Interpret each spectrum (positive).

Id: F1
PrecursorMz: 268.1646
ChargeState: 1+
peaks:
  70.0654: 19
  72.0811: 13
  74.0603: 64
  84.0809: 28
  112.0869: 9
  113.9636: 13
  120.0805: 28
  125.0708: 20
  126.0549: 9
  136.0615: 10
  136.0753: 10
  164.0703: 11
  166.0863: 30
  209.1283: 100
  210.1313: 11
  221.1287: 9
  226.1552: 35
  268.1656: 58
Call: Ion formula probably C13H22N3O3+. Confidence 0.74. Eluted at 1.1 min.
Assigned peaks: 70.0654 = C4H8N+ loss of C9H14N2O3 | 72.0811 = C4H10N+ loss of C9H12N2O3 | 74.0603 = C3H8NO+ loss of C10H14N2O2 | 84.0809 = C5H10N+ loss of C8H12N2O3 | 112.0869 = C5H10N3+ loss of C8H12O3 | 120.0805 = C8H10N+ loss of C5H12N2O3 | 125.0708 = C6H9N2O+ loss of C7H13NO2 | 126.0549 = C6H8NO2+ loss of C7H14N2O | 136.0753 = C8H10NO+ loss of C5H12N2O2 | 164.0703 = C9H10NO2+ loss of C4H12N2O | 166.0863 = C9H12NO2+ loss of C4H10N2O | 209.1283 = C11H17N2O2+ loss of C2H5NO | 221.1287 = C12H17N2O2+ loss of CH5NO | 226.1552 = C11H20N3O2+ loss of C2H2O | 268.1656 = C13H22N3O3+ precursor

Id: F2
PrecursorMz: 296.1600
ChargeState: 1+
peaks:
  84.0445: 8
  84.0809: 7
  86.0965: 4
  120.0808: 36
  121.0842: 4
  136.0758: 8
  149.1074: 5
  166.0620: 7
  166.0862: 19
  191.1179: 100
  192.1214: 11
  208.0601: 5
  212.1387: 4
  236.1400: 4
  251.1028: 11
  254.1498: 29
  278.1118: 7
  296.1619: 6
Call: Likely formula C14H18N2O4 ([M+NH4]+, ion C14H22N3O4+). Confidence 0.86. Eluted at 1.4 min.
Assigned peaks: 84.0445 = C4H6NO+ | 84.0809 = C5H10N+ | 120.0808 = C8H10N+ loss of C6H12N2O4 | 136.0758 = C8H10NO+ loss of C6H12N2O3 | 149.1074 = C9H13N2+ loss of C5H9NO4 | 166.0862 = C9H12NO2+ loss of C5H10N2O2 | 191.1179 = C11H15N2O+ loss of C3H7NO3 | 208.0601 = C10H10NO4+ loss of C4H12N2 | 212.1387 = C10H18N3O2+ loss of C4H4O2 | 236.1400 = C12H18N3O2+ loss of C2H4O2 | 251.1028 = C12H15N2O4+ loss of C2H7N | 254.1498 = C12H20N3O3+ loss of C2H2O | 296.1619 = C14H22N3O4+ precursor
Candidates for C14H18N2O4 [M+NH4]+, with the chance of each: 2-(2-acetamidopropanoylamino)-3-phenylpropanoic acid, CC(=O)NC(C)C(=O)NC(Cc1ccccc1)C(=O)O, p=0.10 | none of these, p=0.90

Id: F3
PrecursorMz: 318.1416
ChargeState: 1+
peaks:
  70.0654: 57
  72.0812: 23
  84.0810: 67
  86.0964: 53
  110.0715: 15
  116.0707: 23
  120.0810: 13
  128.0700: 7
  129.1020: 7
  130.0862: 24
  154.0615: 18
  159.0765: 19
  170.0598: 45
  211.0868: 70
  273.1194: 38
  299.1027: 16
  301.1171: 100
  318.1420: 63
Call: Ion formula C14H21N3NaO4+; adduct and structure open. This ion alone may not settle the call. Confidence 0.91. Eluted at 1.5 min.
Assigned peaks: 70.0654 = C4H8N+ | 72.0812 = C4H10N+ | 84.0810 = C5H10N+ | 86.0964 = C5H12N+ | 110.0715 = C5H8N3+ | 116.0707 = C5H10NO2+ | 120.0810 = C8H10N+ loss of C6H11N2NaO4 | 128.0700 = C6H10NO2+ loss of C8H11N2NaO2 | 129.1020 = C6H13N2O+ loss of C8H8NNaO3 | 130.0862 = C6H12NO2+ loss of C8H9N2NaO2 | 154.0615 = C6H8N3O2+ loss of C8H13NaO2 | 159.0765 = C6H11N2O3+ loss of C8H10NNaO | 170.0598 = C11H8NO+ loss of C3H13N2NaO3 | 211.0868 = C13H11N2O+ loss of CH10NNaO3 | 273.1194 = C13H18N2NaO3+ loss of CH3NO | 301.1171 = C14H18N2NaO4+ loss of NH3 | 318.1420 = C14H21N3NaO4+ precursor

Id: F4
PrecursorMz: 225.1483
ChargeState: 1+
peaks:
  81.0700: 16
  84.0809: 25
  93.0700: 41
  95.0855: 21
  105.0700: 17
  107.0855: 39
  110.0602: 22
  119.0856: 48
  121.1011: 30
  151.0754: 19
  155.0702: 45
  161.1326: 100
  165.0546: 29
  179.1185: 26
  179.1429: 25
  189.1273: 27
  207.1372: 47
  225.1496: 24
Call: Precursor ion composition C13H21O3+; no structure assigned. Eluted at 1.7 min.
Assigned peaks: 81.0700 = C6H9+ loss of C7H12O3 | 93.0700 = C7H9+ loss of C6H12O3 | 95.0855 = C7H11+ loss of C6H10O3 | 105.0700 = C8H9+ loss of C5H12O3 | 107.0855 = C8H11+ loss of C5H10O3 | 119.0856 = C9H11+ loss of C4H10O3 | 151.0754 = C9H11O2+ loss of C4H10O | 155.0702 = C8H11O3+ loss of C5H10 | 161.1326 = C12H17+ loss of CH2O2 + H2O | 179.1429 = C12H19O+ loss of CH2O2 | 189.1273 = C13H17O+ loss of 2 H2O | 207.1372 = C13H19O2+ loss of H2O | 225.1496 = C13H21O3+ precursor

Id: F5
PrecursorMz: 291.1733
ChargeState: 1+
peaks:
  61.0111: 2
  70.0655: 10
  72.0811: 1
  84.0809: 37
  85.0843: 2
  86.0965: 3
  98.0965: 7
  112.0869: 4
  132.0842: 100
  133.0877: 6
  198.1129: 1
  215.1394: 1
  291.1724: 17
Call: Level 3: related to the [M+H]+ ion of Met-Leu, CSCCC(N)C(=O)NC(CC(C)C)C(=O)O, with +C2H4 (+28.0313 Da). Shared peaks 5, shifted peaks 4. Formula C13H26N2O3S, [M+H]+. Treat the relationship as a lead only. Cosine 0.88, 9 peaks. Eluted at 1.8 min.
Assigned peaks: 61.0111 = C2H5S+ | 70.0655 = C4H8N+ | 84.0809 = C5H10N+ | 86.0965 = C5H12N+ | 98.0965 = C6H12N+ loss of C7H15NO3S | 132.0842 = C6H14NS+ loss of C7H13NO3 | 198.1129 = C10H16NO3+ loss of C3H11NS | 215.1394 = C10H19N2O3+ loss of C3H8S | 291.1724 = C13H27N2O3S+ precursor

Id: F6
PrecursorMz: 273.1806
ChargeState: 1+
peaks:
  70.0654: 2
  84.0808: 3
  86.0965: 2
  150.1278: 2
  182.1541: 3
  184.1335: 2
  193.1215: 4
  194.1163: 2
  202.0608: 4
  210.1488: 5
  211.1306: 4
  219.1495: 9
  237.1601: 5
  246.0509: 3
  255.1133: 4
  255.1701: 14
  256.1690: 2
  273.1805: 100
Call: Likely formula C13H24N2O4 ([M+H]+, ion C13H25N2O4+). Confidence 0.86. Eluted at 2.0 min.
Assigned peaks: 70.0654 = C4H8N+ | 84.0808 = C5H10N+ loss of C8H15NO4 | 86.0965 = C5H12N+ loss of C8H13NO4 | 150.1278 = C10H16N+ loss of C3H9NO4 | 182.1541 = C11H20NO+ loss of C2H5NO3 | 184.1335 = C10H18NO2+ loss of C3H7NO2 | 193.1215 = C12H17O2+ loss of CH8N2O2 | 210.1488 = C12H20NO2+ loss of CH5NO2 | 219.1495 = C13H19N2O+ loss of 3 H2O | 237.1601 = C13H21N2O2+ loss of 2 H2O | 255.1701 = C13H23N2O3+ loss of H2O | 273.1805 = C13H25N2O4+ precursor

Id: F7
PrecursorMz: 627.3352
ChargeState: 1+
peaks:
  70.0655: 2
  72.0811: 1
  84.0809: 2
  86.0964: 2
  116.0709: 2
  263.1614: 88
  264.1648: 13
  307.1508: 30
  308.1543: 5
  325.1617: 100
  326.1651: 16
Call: Unknown. Eluted at 2.5 min.

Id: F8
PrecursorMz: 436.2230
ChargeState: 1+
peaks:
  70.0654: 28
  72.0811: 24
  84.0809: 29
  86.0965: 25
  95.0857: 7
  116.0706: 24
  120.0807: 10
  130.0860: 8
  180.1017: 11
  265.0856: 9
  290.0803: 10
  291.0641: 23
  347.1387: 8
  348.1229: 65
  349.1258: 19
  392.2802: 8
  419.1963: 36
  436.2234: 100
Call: Likely formula C25H29N3O4 ([M+H]+, ion C25H30N3O4+). Confidence 0.87. Eluted at 2.5 min.
Assigned peaks: 70.0654 = C4H8N+ | 72.0811 = C4H10N+ | 84.0809 = C5H10N+ | 86.0965 = C5H12N+ | 95.0857 = C7H11+ | 116.0706 = C5H10NO2+ | 120.0807 = C8H10N+ | 130.0860 = C6H12NO2+ | 180.1017 = C10H14NO2+ | 265.0856 = C17H13O3+ loss of C8H17N3O | 290.0803 = C18H12NO3+ loss of C7H18N2O | 291.0641 = C18H11O4+ loss of C7H19N3 | 347.1387 = C21H19N2O3+ loss of C4H11NO | 348.1229 = C21H18NO4+ loss of C4H12N2 | 419.1963 = C25H27N2O4+ loss of NH3 | 436.2234 = C25H30N3O4+ precursor
Candidates for C25H29N3O4 [M+H]+, with the chance of each: Cadabicine, O=C1C=Cc2ccc(O)c(c2)Oc2ccc(cc2)C=CC(=O)NCCCNCCCCN1, p=0.22 | O=C1C=Cc2ccc(cc2)Oc2cc(ccc2O)C=CC(=O)NCCCNCCCCN1 (in silico), p=0.06 | none of these, p=0.72

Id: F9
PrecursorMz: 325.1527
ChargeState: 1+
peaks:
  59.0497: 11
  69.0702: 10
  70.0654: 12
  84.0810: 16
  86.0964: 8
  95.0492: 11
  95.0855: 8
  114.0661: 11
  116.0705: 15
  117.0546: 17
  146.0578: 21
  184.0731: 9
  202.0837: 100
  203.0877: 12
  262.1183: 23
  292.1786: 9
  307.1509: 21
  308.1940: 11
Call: Ion formula C17H22N2NaO3+; adduct and structure open. This ion alone may not settle the call. Confidence 0.95. Eluted at 2.7 min.
Assigned peaks: 59.0497 = C3H7O+ | 69.0702 = C5H9+ | 70.0654 = C4H8N+ | 84.0810 = C5H10N+ | 86.0964 = C5H12N+ | 95.0492 = C6H7O+ | 95.0855 = C7H11+ | 116.0705 = C5H10NO2+ | 117.0546 = C5H9O3+ | 146.0578 = C7H9NNaO+ loss of C10H13NO2 | 184.0731 = C10H11NNaO+ loss of C7H11NO2 | 202.0837 = C10H13NNaO2+ loss of C7H9NO

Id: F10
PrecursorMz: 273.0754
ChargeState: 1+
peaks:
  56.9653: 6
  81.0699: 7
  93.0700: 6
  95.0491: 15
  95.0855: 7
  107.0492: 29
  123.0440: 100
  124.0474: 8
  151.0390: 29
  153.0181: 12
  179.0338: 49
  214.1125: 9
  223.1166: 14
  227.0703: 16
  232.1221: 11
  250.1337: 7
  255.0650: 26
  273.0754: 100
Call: Likely formula C15H12O5 ([M+H]+, ion C15H13O5+). Class: Isoflavonoids. Confidence 0.96. Eluted at 3.4 min.
Assigned peaks: 93.0700 = C7H9+ loss of C8H4O5 | 95.0491 = C6H7O+ loss of C9H6O4 | 107.0492 = C7H7O+ loss of C8H6O4 | 123.0440 = C7H7O2+ loss of C8H6O3 | 151.0390 = C8H7O3+ loss of C7H6O2 | 153.0181 = C7H5O4+ loss of C8H8O | 179.0338 = C9H7O4+ loss of C6H6O | 227.0703 = C14H11O3+ loss of CH2O2 | 255.0650 = C15H11O4+ loss of H2O | 273.0754 = C15H13O5+ precursor
Candidates for C15H12O5 [M+H]+, with the chance of each: BIDD:ER0071, O=C1c2c(O)cc(O)cc2OCC1c1ccc(O)cc1, p=0.52 | 6-Hydroxydihydrodaidzein, O=C1c2cc(O)c(O)cc2OCC1c1ccc(O)cc1, p=0.18 | 8-Hydroxydihydrodaidzein, O=C1c2ccc(O)c(O)c2OCC1c1ccc(O)cc1, p=0.05 | 7,8-dihydroxy-3-(4-hydroxyphenyl)-3,4-dihydrochromen-2-one, O=C1Oc2c(ccc(O)c2O)CC1c1ccc(O)cc1, p=0.04 | none of these, p=0.21

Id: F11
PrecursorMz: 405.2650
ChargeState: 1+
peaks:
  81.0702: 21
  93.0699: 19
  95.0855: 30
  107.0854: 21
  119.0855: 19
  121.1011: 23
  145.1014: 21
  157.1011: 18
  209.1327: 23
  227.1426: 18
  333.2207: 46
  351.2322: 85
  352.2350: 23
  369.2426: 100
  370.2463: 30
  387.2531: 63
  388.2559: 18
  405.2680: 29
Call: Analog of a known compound (CC(CCC(=O)O)C1CCC2C3C(=O)C(O)C4CC(O)CCC4(C)C3CCC12C); mass difference -2.0157, -H2. 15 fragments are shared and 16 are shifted. Ion C24H37O5+, neutral C24H36O5. The link is tentative. Eluted at 3.4 min.
Assigned peaks: 81.0702 = C6H9+ | 93.0699 = C7H9+ | 95.0855 = C7H11+ | 107.0854 = C8H11+ | 119.0855 = C9H11+ | 145.1014 = C11H13+ | 157.1011 = C12H13+ | 209.1327 = C16H17+ loss of C8H20O5 | 227.1426 = C16H19O+ loss of C8H18O4 | 333.2207 = C24H29O+ loss of H8O4 | 351.2322 = C24H31O2+ loss of 3 H2O | 369.2426 = C24H33O3+ loss of 2 H2O | 387.2531 = C24H35O4+ loss of H2O | 405.2680 = C24H37O5+ precursor

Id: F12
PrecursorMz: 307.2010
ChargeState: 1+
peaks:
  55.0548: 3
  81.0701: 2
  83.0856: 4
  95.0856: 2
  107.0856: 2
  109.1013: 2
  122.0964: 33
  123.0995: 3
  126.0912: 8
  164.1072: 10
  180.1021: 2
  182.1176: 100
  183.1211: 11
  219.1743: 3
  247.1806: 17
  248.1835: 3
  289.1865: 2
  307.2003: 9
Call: Ion formula probably C17H27N2O3+. Confidence 0.51. Eluted at 3.5 min.
Assigned peaks: 83.0856 = C6H11+ | 122.0964 = C8H12N+ loss of C9H15NO3 | 126.0912 = C7H12NO+ loss of C10H15NO2 | 164.1072 = C10H14NO+ loss of C7H13NO2 | 182.1176 = C10H16NO2+ loss of C7H11NO | 247.1806 = C15H23N2O+ loss of C2H4O2 | 307.2003 = C17H27N2O3+ precursor

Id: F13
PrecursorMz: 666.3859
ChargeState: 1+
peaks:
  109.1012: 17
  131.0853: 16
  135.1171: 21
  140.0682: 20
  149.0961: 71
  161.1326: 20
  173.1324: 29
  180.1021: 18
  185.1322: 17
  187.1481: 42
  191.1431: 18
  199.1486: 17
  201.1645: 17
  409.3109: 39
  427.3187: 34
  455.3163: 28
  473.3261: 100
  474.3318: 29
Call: Likely formula C35H52O11 ([M+NH4]+, ion C35H56NO11+). Confidence 0.94. Eluted at 3.5 min.
Assigned peaks: 109.1012 = C8H13+ | 131.0853 = C10H11+ | 135.1171 = C10H15+ | 149.0961 = C10H13O+ | 161.1326 = C12H17+ | 173.1324 = C13H17+ | 180.1021 = C10H14NO2+ | 185.1322 = C14H17+ | 187.1481 = C14H19+ | 191.1431 = C13H19O+ | 199.1486 = C15H19+ | 201.1645 = C15H21+ | 409.3109 = C28H41O2+ | 427.3187 = C28H43O3+ | 455.3163 = C29H43O4+ | 473.3261 = C29H45O5+ loss of C6H11NO6

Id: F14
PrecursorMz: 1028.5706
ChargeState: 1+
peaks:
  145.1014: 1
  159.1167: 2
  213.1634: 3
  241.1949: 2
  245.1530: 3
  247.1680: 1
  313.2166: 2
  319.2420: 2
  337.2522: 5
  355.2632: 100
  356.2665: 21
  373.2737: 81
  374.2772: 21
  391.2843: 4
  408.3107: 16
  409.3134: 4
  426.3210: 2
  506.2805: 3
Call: Unassigned. Eluted at 3.7 min.

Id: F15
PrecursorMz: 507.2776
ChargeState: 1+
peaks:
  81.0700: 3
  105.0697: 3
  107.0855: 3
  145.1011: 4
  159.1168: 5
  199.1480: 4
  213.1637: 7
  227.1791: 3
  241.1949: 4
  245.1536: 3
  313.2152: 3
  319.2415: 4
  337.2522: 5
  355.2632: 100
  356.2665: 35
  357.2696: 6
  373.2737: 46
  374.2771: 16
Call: No annotation. Eluted at 3.7 min.

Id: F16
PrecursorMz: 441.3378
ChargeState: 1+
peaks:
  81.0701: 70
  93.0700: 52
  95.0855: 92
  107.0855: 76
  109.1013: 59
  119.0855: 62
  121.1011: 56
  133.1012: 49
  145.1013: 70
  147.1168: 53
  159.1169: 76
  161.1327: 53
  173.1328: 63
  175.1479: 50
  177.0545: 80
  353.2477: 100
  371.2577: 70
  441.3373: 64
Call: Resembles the [M+H-H2O]+ spectrum of Asiatic Acid (CC1CCC2(C(=O)O)CCC3(C)C(=CCC4C5(C)CC(O)C(O)C(C)(CO)C5CCC43C)C2C1C, m/z 471.3469); the precursor differs by -CH2O. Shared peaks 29, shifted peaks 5. Ion formula C29H45O3+. The scaffold is a hypothesis. Eluted at 3.8 min.
Assigned peaks: 81.0701 = C6H9+ | 93.0700 = C7H9+ | 95.0855 = C7H11+ | 107.0855 = C8H11+ | 109.1013 = C8H13+ | 119.0855 = C9H11+ | 133.1012 = C10H13+ | 145.1013 = C11H13+ | 147.1168 = C11H15+ | 159.1169 = C12H15+ | 161.1327 = C12H17+ | 173.1328 = C13H17+ | 175.1479 = C13H19+ | 441.3373 = C29H45O3+ precursor

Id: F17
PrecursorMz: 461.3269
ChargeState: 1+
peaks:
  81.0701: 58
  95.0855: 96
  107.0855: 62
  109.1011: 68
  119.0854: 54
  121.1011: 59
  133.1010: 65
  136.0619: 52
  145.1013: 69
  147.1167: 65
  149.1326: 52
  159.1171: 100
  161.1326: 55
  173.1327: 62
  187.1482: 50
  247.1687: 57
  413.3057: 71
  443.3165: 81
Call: Ion formula C28H45O5+; adduct and structure open. Confidence 0.99. Eluted at 3.9 min.
Assigned peaks: 81.0701 = C6H9+ | 95.0855 = C7H11+ | 107.0855 = C8H11+ | 109.1011 = C8H13+ | 119.0854 = C9H11+ | 133.1010 = C10H13+ | 145.1013 = C11H13+ | 147.1167 = C11H15+ | 149.1326 = C11H17+ | 159.1171 = C12H15+ | 161.1326 = C12H17+ | 173.1327 = C13H17+ | 187.1482 = C14H19+ | 247.1687 = C16H23O2+ | 413.3057 = C27H41O3+ loss of CH4O2 | 443.3165 = C28H43O4+ loss of H2O

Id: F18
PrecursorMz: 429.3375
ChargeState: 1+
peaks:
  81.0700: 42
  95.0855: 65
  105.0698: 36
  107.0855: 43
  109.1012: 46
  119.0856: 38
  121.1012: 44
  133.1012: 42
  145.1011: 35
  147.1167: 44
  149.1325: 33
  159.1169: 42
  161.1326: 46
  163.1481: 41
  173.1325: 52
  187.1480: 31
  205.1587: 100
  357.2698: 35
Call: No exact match. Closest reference: Asiatic Acid, CC1CCC2(C(=O)O)CCC3(C)C(=CCC4C5(C)CC(O)C(O)C(C)(CO)C5CCC43C)C2C1C ([M+H-H2O]+ 471.3469), shifted by -42.0106 (-C2H2O). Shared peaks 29, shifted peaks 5. That gives C28H45O3+. The formula is firmer than the structure. Eluted at 4.1 min.
Assigned peaks: 81.0700 = C6H9+ | 95.0855 = C7H11+ | 105.0698 = C8H9+ | 107.0855 = C8H11+ | 109.1012 = C8H13+ | 119.0856 = C9H11+ | 133.1012 = C10H13+ | 145.1011 = C11H13+ | 147.1167 = C11H15+ | 149.1325 = C11H17+ | 159.1169 = C12H15+ | 161.1326 = C12H17+ | 163.1481 = C12H19+ | 173.1325 = C13H17+ | 187.1480 = C14H19+ | 205.1587 = C14H21O+

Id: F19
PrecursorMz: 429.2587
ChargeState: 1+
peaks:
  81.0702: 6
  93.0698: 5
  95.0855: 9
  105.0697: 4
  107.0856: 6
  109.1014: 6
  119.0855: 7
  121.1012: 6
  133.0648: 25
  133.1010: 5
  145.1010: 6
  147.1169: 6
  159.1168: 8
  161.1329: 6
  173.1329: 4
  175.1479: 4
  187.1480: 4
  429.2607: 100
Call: Likely formula C24H38O5 ([M+Na]+, ion C24H38NaO5+). Class: Steroids and steroid derivatives. Confidence 0.94. Eluted at 4.2 min.
Assigned peaks: 81.0702 = C6H9+ | 93.0698 = C7H9+ | 95.0855 = C7H11+ | 105.0697 = C8H9+ | 107.0856 = C8H11+ | 109.1014 = C8H13+ | 119.0855 = C9H11+ | 133.0648 = C9H9O+ | 133.1010 = C10H13+ | 145.1010 = C11H13+ | 147.1169 = C11H15+ | 159.1168 = C12H15+ | 161.1329 = C12H17+ | 173.1329 = C13H17+ | 175.1479 = C13H19+ | 187.1480 = C14H19+ | 429.2607 = C24H38NaO5+ precursor
Candidates for C24H38O5 [M+Na]+, with the chance of each: 3-Dehydrocholic acid, CC(CCC(=O)O)C1CCC2C3C(O)CC4CC(=O)CCC4(C)C3CC(O)C12C, p=0.26 | 3alpha,6beta,7beta-Trihydroxy-5beta-chol-22-en-24-oic Acid, CC(C=CC(=O)O)C1CCC2C3C(O)C(O)C4CC(O)CCC4(C)C3CCC12C, p=0.06 | CC1CCC(=O)OC2CC3C4C(O)CC5CC(O)CCC5(C)C4CC(O)C3(C)C12, p=0.03 | none of these, p=0.65

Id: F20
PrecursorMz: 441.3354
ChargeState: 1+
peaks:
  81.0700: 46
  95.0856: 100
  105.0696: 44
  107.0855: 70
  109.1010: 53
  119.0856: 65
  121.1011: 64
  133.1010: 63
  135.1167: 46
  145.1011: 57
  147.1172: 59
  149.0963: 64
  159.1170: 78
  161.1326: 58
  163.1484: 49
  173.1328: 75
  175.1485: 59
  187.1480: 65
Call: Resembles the [M+H-H2O]+ spectrum of Alisol B 23-acetate (CC(=O)OC(CC(C)C1=C2CC(O)C3C4(C)CCC(=O)C(C)(C)C4CCC3(C)C2(C)CC1)C1OC1(C)C, m/z 497.3625); the precursor differs by -C3H4O. 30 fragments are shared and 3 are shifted. That gives C29H45O3+. The formula is firmer than the structure. Eluted at 4.2 min.
Assigned peaks: 81.0700 = C6H9+ | 95.0856 = C7H11+ | 105.0696 = C8H9+ | 107.0855 = C8H11+ | 109.1010 = C8H13+ | 119.0856 = C9H11+ | 133.1010 = C10H13+ | 135.1167 = C10H15+ | 145.1011 = C11H13+ | 147.1172 = C11H15+ | 149.0963 = C10H13O+ | 159.1170 = C12H15+ | 161.1326 = C12H17+ | 163.1484 = C12H19+ | 173.1328 = C13H17+ | 175.1485 = C13H19+ | 187.1480 = C14H19+

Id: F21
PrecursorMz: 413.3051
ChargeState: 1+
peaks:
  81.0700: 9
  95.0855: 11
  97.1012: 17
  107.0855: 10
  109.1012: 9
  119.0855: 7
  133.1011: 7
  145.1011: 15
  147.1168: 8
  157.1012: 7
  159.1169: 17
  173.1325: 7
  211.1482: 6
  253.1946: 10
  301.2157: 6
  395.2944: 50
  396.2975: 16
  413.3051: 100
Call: Level 3: related to the [M+H-2H2O]+ ion of trihydroxycholestanoic acid, CC(CCCC(C)C1CCC2C3C(O)CC4CC(O)CCC4(C)C3CC(O)C12C)C(=O)O, with -H2 (-2.0157 Da). 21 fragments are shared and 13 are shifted. Ion formula C27H41O3+. The link is tentative. Eluted at 4.3 min.
Assigned peaks: 95.0855 = C7H11+ | 107.0855 = C8H11+ | 109.1012 = C8H13+ | 119.0855 = C9H11+ | 133.1011 = C10H13+ | 145.1011 = C11H13+ | 147.1168 = C11H15+ | 157.1012 = C12H13+ | 159.1169 = C12H15+ | 173.1325 = C13H17+ | 211.1482 = C16H19+ | 253.1946 = C19H25+ loss of C8H16O3 | 301.2157 = C20H29O2+ loss of C7H12O | 395.2944 = C27H39O2+ loss of H2O | 413.3051 = C27H41O3+ precursor

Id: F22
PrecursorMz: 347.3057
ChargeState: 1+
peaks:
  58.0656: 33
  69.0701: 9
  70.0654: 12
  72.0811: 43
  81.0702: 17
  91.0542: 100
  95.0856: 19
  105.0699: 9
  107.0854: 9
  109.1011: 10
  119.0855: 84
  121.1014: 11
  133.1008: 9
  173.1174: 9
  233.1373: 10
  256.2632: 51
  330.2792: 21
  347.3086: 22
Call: Ion formula probably C22H39N2O+. Confidence 0.79. Eluted at 4.3 min.
Assigned peaks: 58.0656 = C3H8N+ | 69.0701 = C5H9+ | 70.0654 = C4H8N+ | 72.0811 = C4H10N+ | 81.0702 = C6H9+ | 91.0542 = C7H7+ | 95.0856 = C7H11+ | 105.0699 = C8H9+ | 107.0854 = C8H11+ | 109.1011 = C8H13+ | 119.0855 = C9H11+ | 133.1008 = C10H13+ | 256.2632 = C16H34NO+ loss of C6H5N | 330.2792 = C22H36NO+ loss of NH3 | 347.3086 = C22H39N2O+ precursor

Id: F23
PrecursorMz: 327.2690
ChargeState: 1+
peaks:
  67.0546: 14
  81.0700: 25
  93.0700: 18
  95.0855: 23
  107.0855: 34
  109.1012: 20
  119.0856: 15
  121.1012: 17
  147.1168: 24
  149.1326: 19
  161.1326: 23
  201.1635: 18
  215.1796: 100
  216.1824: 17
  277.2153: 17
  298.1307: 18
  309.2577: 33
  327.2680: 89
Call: Ion formula C23H35O+; adduct and structure open. Class: Steroids and steroid derivatives. Confidence 1.00. Eluted at 4.4 min.
Assigned peaks: 67.0546 = C5H7+ | 81.0700 = C6H9+ | 93.0700 = C7H9+ | 95.0855 = C7H11+ | 107.0855 = C8H11+ | 109.1012 = C8H13+ | 119.0856 = C9H11+ | 147.1168 = C11H15+ loss of C12H20O | 149.1326 = C11H17+ loss of C12H18O | 161.1326 = C12H17+ loss of C11H18O | 201.1635 = C15H21+ loss of C8H14O | 215.1796 = C16H23+ loss of C7H12O | 309.2577 = C23H33+ loss of H2O | 327.2680 = C23H35O+ precursor

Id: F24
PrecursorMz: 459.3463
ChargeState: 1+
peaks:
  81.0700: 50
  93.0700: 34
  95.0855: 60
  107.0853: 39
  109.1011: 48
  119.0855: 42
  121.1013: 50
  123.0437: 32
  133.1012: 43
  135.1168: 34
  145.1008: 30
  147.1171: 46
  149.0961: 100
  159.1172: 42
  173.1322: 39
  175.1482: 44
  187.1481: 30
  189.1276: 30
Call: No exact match. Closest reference: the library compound, CC(C(O)C=CC(C)(C)O)C1CCC2(C)C3C(=O)C=C4C(CCC(O)C4(C)C)C3(C)CCC12C ([M+H]+ 473.3625), shifted by -14.0157 (-CH2). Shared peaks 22, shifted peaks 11. Formula C29H46O4, [M+H]+. Most simply one CH2 fewer (demethylated form or lower homolog), position undetermined. The formula is firmer than the structure. Eluted at 4.5 min.
Assigned peaks: 81.0700 = C6H9+ | 93.0700 = C7H9+ | 95.0855 = C7H11+ | 107.0853 = C8H11+ | 109.1011 = C8H13+ | 119.0855 = C9H11+ | 133.1012 = C10H13+ | 135.1168 = C10H15+ | 145.1008 = C11H13+ | 147.1171 = C11H15+ | 149.0961 = C10H13O+ | 159.1172 = C12H15+ | 173.1322 = C13H17+ | 175.1482 = C13H19+ | 187.1481 = C14H19+ | 189.1276 = C13H17O+

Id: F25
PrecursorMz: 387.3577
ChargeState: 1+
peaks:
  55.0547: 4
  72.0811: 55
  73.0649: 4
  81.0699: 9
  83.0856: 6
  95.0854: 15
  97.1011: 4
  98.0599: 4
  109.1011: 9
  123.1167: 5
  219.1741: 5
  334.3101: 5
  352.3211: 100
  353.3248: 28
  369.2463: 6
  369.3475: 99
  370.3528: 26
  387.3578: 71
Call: Likely formula C22H46N2O3 ([M+H]+, ion C22H47N2O3+). Confidence 0.97. Eluted at 4.5 min.
Assigned peaks: 72.0811 = C4H10N+ | 81.0699 = C6H9+ | 83.0856 = C6H11+ | 95.0854 = C7H11+ | 97.1011 = C7H13+ | 109.1011 = C8H13+ | 123.1167 = C9H15+ | 334.3101 = C22H40NO+ loss of 2 H2O + NH3 | 352.3211 = C22H42NO2+ loss of H2O + NH3 | 369.3475 = C22H45N2O2+ loss of H2O | 387.3578 = C22H47N2O3+ precursor
Candidates for C22H46N2O3 [M+H]+, with the chance of each: CCCCCCCCC(O)C(O)CCCCCCCC(=O)NCCCCN (in silico), p=0.11 | none of these, p=0.89

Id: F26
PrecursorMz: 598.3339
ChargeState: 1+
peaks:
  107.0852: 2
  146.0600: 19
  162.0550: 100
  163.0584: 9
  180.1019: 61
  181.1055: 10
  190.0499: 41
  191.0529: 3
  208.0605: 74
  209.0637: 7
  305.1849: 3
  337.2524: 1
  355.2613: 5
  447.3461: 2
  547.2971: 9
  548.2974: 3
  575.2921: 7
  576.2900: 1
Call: Unknown. Eluted at 4.5 min.

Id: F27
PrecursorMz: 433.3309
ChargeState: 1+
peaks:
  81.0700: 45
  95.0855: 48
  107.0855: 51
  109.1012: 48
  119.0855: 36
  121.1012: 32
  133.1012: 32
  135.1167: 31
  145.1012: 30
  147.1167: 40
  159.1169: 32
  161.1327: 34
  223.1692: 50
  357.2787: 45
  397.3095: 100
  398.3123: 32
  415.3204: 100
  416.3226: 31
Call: Ion formula C27H45O4+; adduct and structure open. Confidence 1.00. Eluted at 4.6 min.
Assigned peaks: 81.0700 = C6H9+ | 95.0855 = C7H11+ | 107.0855 = C8H11+ | 109.1012 = C8H13+ | 119.0855 = C9H11+ | 133.1012 = C10H13+ | 135.1167 = C10H15+ | 145.1012 = C11H13+ | 147.1167 = C11H15+ | 159.1169 = C12H15+ | 161.1327 = C12H17+ | 223.1692 = C14H23O2+ | 357.2787 = C24H37O2+ loss of C3H8O2 | 397.3095 = C27H41O2+ loss of 2 H2O | 415.3204 = C27H43O3+ loss of H2O

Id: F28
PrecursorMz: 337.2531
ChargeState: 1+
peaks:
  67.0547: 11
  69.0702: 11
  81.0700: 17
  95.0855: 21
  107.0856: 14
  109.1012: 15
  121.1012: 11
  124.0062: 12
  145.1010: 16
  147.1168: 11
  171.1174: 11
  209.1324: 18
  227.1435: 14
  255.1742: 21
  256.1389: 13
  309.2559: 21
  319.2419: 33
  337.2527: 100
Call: Ion formula C24H33O+; adduct and structure open. Confidence 1.00. Eluted at 4.8 min.
Assigned peaks: 67.0547 = C5H7+ | 69.0702 = C5H9+ | 81.0700 = C6H9+ | 95.0855 = C7H11+ | 107.0856 = C8H11+ | 109.1012 = C8H13+ | 145.1010 = C11H13+ loss of C13H20O | 147.1168 = C11H15+ loss of C13H18O | 171.1174 = C13H15+ loss of C11H18O | 209.1324 = C16H17+ loss of C8H16O | 227.1435 = C16H19O+ loss of C8H14 | 255.1742 = C18H23O+ loss of C6H10 | 309.2559 = C23H33+ loss of CO | 319.2419 = C24H31+ loss of H2O | 337.2527 = C24H33O+ precursor

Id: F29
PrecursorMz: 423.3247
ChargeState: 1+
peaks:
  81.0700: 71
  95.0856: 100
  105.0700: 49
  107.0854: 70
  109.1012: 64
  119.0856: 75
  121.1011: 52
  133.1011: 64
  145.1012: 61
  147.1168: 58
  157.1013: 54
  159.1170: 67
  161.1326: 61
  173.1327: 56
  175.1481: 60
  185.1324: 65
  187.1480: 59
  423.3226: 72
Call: Unassigned. Eluted at 4.8 min.

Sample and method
Organism: Mus musculus
Mass spectrometer: Q Exactive
Study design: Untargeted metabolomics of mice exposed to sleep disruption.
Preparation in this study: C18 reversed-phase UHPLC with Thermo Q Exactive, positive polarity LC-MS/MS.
Sample metadata: method: C18 reversed-phase UHPLC, positive mode, Q Exactive; treatment: sleep disruption (group not specified); strain: C57BL/6N
Project: ONR MouseStudy
